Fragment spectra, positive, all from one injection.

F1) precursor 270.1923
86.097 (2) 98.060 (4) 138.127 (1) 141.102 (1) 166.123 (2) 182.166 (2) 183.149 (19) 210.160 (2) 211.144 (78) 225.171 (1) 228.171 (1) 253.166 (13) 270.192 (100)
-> Ion formula C12H24N5O2+; adduct and structure open. Confidence 1.00. Retention 48 s.
Annotated peaks: 98.060 = C5H8NO+ | 183.149 = C10H19N2O+ (C2H5N3O lost) | 211.144 = C11H19N2O2+ (CH5N3 lost) | 253.166 = C12H21N4O2+ (NH3 lost) | 270.192 = precursor

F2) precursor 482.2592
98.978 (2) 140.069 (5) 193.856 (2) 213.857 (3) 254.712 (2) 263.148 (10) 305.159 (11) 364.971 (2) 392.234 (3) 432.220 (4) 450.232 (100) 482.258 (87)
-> Not annotated. Retention 49 s.

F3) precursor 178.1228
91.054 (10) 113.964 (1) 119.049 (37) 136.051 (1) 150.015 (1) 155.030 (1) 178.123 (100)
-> Ion formula C11H16NO+; adduct and structure open. Confidence 1.00. Retention 49 s.
Ranked candidates for C11H16NO [M]+: trimethyl(phenacyl)azanium, C[N+](C)(C)CC(=O)c1ccccc1 15% | other 85%
Annotated peaks: 91.054 = C7H7+ (C4H9NO lost) | 119.049 = C8H7O+ (C3H9N lost) | 178.123 = precursor

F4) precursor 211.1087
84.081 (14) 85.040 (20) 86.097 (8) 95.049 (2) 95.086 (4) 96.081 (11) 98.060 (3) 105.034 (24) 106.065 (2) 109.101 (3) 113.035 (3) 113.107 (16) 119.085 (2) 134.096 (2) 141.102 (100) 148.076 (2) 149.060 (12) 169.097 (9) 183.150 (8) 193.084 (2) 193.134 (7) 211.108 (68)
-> Ion formula C10H15N2O3+; adduct and structure open. Likely class: Carboxylic acids and derivatives. Confidence 0.94. Retention 50 s.
Ranked candidates for C10H16N2O4 [M+H-H2O]+: CC(C)CC1NC(=O)C(CC(=O)O)NC1=O 29% | other 71%
Annotated peaks: 84.081 = C5H10N+ | 85.040 = C3H5N2O+ | 86.097 = C5H12N+ | 95.086 = C7H11+ | 96.081 = C6H10N+ | 105.034 = C7H5O+ | 113.107 = C6H13N2+ (C4H2O3 lost) | 141.102 = C7H13N2O+ (C3H2O2 lost) | 149.060 = C9H9O2+ (CH6N2O lost) | 169.097 = C8H13N2O2+ (C2H2O lost) | 211.108 = precursor

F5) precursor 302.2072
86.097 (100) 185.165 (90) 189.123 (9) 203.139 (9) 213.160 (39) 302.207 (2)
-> Ion C14H28N3O4+, likely [M+H]+ of C14H27N3O4; structure open. Confidence 0.92. Retention 50 s.
Ranked candidates for C14H27N3O4 [M+H]+: Leu-Val-Ala, CC(C)CC(N)C(=O)NC(C(=O)NC(C)C(=O)O)C(C)C 28% | Ile-Val-Ala, CCC(C)C(N)C(=O)NC(C(=O)NC(C)C(=O)O)C(C)C 13% | Val-Ile-Ala, CCC(C)C(NC(=O)C(N)C(C)C)C(=O)NC(C)C(=O)O 7% | other 52%
Annotated peaks: 86.097 = C5H12N+ | 185.165 = C10H21N2O+ | 189.123 = C8H17N2O3+ | 203.139 = C9H19N2O3+ (C5H9NO lost) | 213.160 = C11H21N2O2+ (C3H7NO2 lost) | 302.207 = precursor

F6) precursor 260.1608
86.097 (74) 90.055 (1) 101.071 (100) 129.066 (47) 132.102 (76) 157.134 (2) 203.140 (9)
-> Ion C11H22N3O4+, likely [M+H]+ of C11H21N3O4; structure open. Confidence 0.98. Retention 51 s.
Annotated peaks: 86.097 = C5H12N+ | 101.071 = C4H9N2O+ | 129.066 = C5H9N2O2+ | 132.102 = C6H14NO2+ | 203.140 = C9H19N2O3+ (C2H3NO lost)

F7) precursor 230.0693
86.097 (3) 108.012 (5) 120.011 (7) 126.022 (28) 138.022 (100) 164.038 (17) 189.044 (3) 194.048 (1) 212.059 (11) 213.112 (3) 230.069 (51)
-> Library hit: TES; C6H15NO6S; [M+H]+; O=S(=O)(O)CCNC(CO)(CO)CO. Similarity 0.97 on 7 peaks. Retention 52 s.
Annotated peaks: 108.012 = C2H6NO2S+ | 120.011 = C3H6NO2S+ | 126.022 = C2H8NO3S+ | 138.022 = C3H8NO3S+ (C3H8O3 lost) | 164.038 = C5H10NO3S+ (CH6O3 lost) | 194.048 = C6H12NO4S+ (2 H2O lost) | 212.059 = C6H14NO5S+ (H2O lost) | 230.069 = precursor

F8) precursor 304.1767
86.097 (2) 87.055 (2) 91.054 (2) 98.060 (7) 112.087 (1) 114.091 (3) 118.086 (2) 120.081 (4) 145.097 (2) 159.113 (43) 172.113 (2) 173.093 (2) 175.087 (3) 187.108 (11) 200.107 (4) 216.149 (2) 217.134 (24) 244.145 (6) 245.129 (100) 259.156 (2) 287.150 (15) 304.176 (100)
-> Ion C15H22N5O2+, likely [M+H]+ of C15H21N5O2; structure open. Confidence 0.71. Retention 54 s.
Ranked candidates for C15H21N5O2 [M+H]+: N=C(N)NCCCC1NC(=O)C(Cc2ccccc2)NC1=O 15% | other 85%
Annotated peaks: 98.060 = C5H8NO+ | 159.113 = C7H15N2O2+ | 217.134 = C13H17N2O+ (C2H5N3O lost) | 244.145 = C14H18N3O+ (CH4N2O lost) | 245.129 = C14H17N2O2+ (CH5N3 lost) | 287.150 = C15H19N4O2+ (NH3 lost) | 304.176 = precursor

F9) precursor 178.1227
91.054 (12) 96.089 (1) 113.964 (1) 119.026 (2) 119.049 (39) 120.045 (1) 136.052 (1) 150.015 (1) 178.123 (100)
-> Ion formula C11H16NO+; adduct and structure open. Confidence 1.00. Retention 56 s.
Ranked candidates for C11H16NO [M]+: trimethyl(phenacyl)azanium, C[N+](C)(C)CC(=O)c1ccccc1 31% | other 69%
Annotated peaks: 91.054 = C7H7+ (C4H9NO lost) | 119.049 = C8H7O+ (C3H9N lost) | 178.123 = precursor

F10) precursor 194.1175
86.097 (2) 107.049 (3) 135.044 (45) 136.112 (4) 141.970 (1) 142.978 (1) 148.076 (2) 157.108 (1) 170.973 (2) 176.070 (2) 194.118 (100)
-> Ion formula C11H16NO2+; adduct and structure open. Confidence 0.99. Retention 56 s.
Annotated peaks: 86.097 = C5H12N+ | 107.049 = C7H7O+ (C4H9NO lost) | 135.044 = C8H7O2+ (C3H9N lost) | 136.112 = C9H14N+ (C2H2O2 lost) | 194.118 = precursor

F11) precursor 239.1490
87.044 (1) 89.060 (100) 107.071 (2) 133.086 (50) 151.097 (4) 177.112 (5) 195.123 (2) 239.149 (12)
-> Ion formula C10H23O6+; adduct and structure open. May be an in-source fragment. Confidence 1.00. Retention 57 s.
Annotated peaks: 89.060 = C4H9O2+ | 133.086 = C6H13O3+ | 177.112 = C8H17O4+ (C2H6O2 lost) | 239.149 = precursor

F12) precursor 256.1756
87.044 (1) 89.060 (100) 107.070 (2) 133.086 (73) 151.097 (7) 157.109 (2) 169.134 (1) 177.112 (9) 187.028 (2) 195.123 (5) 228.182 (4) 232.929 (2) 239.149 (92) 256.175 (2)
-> pentaethylene glycol, OCCOCCOCCOCCOCCO; C10H22O6, [M+NH4]+. No standard was run. Confidence 0.91. Retention 57 s.
Ranked candidates for C10H22O6 [M+NH4]+: pentaethylene glycol, OCCOCCOCCOCCOCCO 91% | other 9%
Annotated peaks: 89.060 = C4H9O2+ (*CCOCCO) | 133.086 = C6H13O3+ (*CCOCCOCCO) | 151.097 = C6H15O4+ (*OCCOCCOCCO) | 177.112 = C8H17O4+ (*CCOCCOCCOCCO) | 195.123 = C8H19O5+ (*OCCOCCOCCOCCO) | 239.149 = C10H23O6+ (NH3 lost) | 256.175 = precursor

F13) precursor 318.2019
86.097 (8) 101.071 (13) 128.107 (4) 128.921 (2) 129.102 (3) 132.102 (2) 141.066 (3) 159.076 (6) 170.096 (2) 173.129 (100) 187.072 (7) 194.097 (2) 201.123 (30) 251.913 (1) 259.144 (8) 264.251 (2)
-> Ion C14H28N3O5+, likely [M+H]+ of C14H27N3O5; structure open. Confidence 0.95. Retention 58 s.
Ranked candidates for C14H27N3O5 [M+H]+: Thr-Val-Val, CC(C)C(NC(=O)C(NC(=O)C(N)C(C)O)C(C)C)C(=O)O 15% | Ser-Leu-Val, CC(C)CC(NC(=O)C(N)CO)C(=O)NC(C(=O)O)C(C)C 3% | other 82%
Annotated peaks: 86.097 = C5H12N+ | 101.071 = C4H9N2O+ | 159.076 = C6H11N2O3+ | 173.129 = C8H17N2O2+ | 187.072 = C7H11N2O4+ | 201.123 = C9H17N2O3+

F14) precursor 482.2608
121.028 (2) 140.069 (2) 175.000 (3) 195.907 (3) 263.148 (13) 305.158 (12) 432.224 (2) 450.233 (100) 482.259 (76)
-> Not annotated. Retention 59 s.

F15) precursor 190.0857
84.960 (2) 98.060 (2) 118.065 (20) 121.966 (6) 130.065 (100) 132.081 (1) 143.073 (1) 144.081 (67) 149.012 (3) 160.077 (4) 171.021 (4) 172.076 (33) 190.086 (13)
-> Ion C11H12NO2+, likely [M+H]+ of C11H11NO2; structure open. Likely class: Indoles and derivatives. Confidence 0.91. Retention 61 s.
Ranked candidates for C11H11NO2 [M+H]+: 2-hydroxy-3-(1H-indol-3-yl)propanal, O=CC(O)Cc1c[nH]c2ccccc12 25% | 2-hydroxy-3-(1H-indol-2-yl)propanal, O=CC(O)Cc1cc2ccccc2[nH]1 5% | other 70%
Annotated peaks: 118.065 = C8H8N+ (C3H4O2 lost) | 130.065 = C9H8N+ (C2H4O2 lost) | 144.081 = C10H10N+ (CH2O2 lost) | 160.077 = C10H10NO+ (CH2O lost) | 172.076 = C11H10NO+ (H2O lost) | 190.086 = precursor

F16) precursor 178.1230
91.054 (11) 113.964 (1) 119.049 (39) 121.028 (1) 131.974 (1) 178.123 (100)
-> Ion formula C11H16NO+; adduct and structure open. Confidence 1.00. Retention 62 s.
Ranked candidates for C11H16NO [M]+: trimethyl(phenacyl)azanium, C[N+](C)(C)CC(=O)c1ccccc1 14% | (2-formylphenyl)methyl-trimethylazanium, C[N+](C)(C)Cc1ccccc1C=O 9% | trimethyl-(4-methylbenzoyl)azanium, Cc1ccc(C(=O)[N+](C)(C)C)cc1 7% | [(E)-2-(4-hydroxyphenyl)ethenyl]-trimethylazanium, C[N+](C)(C)C=Cc1ccc(O)cc1 6% | other 64%
Annotated peaks: 91.054 = C7H7+ (C4H9NO lost) | 119.049 = C8H7O+ (C3H9N lost) | 178.123 = precursor

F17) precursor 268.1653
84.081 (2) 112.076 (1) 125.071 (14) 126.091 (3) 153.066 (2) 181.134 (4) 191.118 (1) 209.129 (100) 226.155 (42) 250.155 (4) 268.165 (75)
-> Ion formula C13H22N3O3+; adduct and structure open. Likely class: Carboxylic acids and derivatives. Confidence 1.00. Retention 63 s.
Annotated peaks: 125.071 = C6H9N2O+ | 181.134 = C10H17N2O+ (C3H5NO2 lost) | 209.129 = C11H17N2O2+ (C2H5NO lost) | 226.155 = C11H20N3O2+ (C2H2O lost) | 268.165 = precursor

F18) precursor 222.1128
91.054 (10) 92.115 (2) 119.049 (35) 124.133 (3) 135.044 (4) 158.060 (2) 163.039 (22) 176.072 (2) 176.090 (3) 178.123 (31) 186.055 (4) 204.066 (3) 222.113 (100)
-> Ion formula C12H16NO3+; adduct and structure open. Confidence 1.00. Retention 66 s.
Annotated peaks: 91.054 = C7H7+ | 119.049 = C8H7O+ | 135.044 = C8H7O2+ (C4H9NO lost) | 158.060 = C10H8NO+ (C2H8O2 lost) | 163.039 = C9H7O3+ (C3H9N lost) | 176.072 = C10H10NO2+ (C2H6O lost) | 178.123 = C11H16NO+ (CO2 lost) | 222.113 = precursor

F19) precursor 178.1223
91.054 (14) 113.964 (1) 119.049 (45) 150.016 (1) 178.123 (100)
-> Ion formula C11H16NO+; adduct and structure open. Confidence 1.00. Retention 67 s.
Annotated peaks: 91.054 = C7H7+ (C4H9NO lost) | 119.049 = C8H7O+ (C3H9N lost) | 178.123 = precursor

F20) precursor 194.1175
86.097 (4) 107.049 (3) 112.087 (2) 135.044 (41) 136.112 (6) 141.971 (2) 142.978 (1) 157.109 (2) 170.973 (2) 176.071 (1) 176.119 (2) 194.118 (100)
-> Ion formula C11H16NO2+; adduct and structure open. Confidence 0.99. Retention 68 s.
Ranked candidates for C11H16NO2 [M]+: (4-carboxyphenyl)methyl-trimethylazanium, C[N+](C)(C)Cc1ccc(C(=O)O)cc1 15% | C[N+](C)(C)CC(=O)c1ccc(O)cc1 (in silico) 7% | other 78%
Annotated peaks: 86.097 = C5H12N+ | 107.049 = C7H7O+ (C4H9NO lost) | 135.044 = C8H7O2+ (C3H9N lost) | 136.112 = C9H14N+ (C2H2O2 lost) | 194.118 = precursor

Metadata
Species: Amycolatopsis
MS platform: Q-Exactive
Study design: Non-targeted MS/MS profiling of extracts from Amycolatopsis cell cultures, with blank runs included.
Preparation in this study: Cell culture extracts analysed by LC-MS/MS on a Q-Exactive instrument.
Method: Q-Exactive LC-MS/MS
Material: cell culture extract
Dataset: Amycolatopsis Extracts
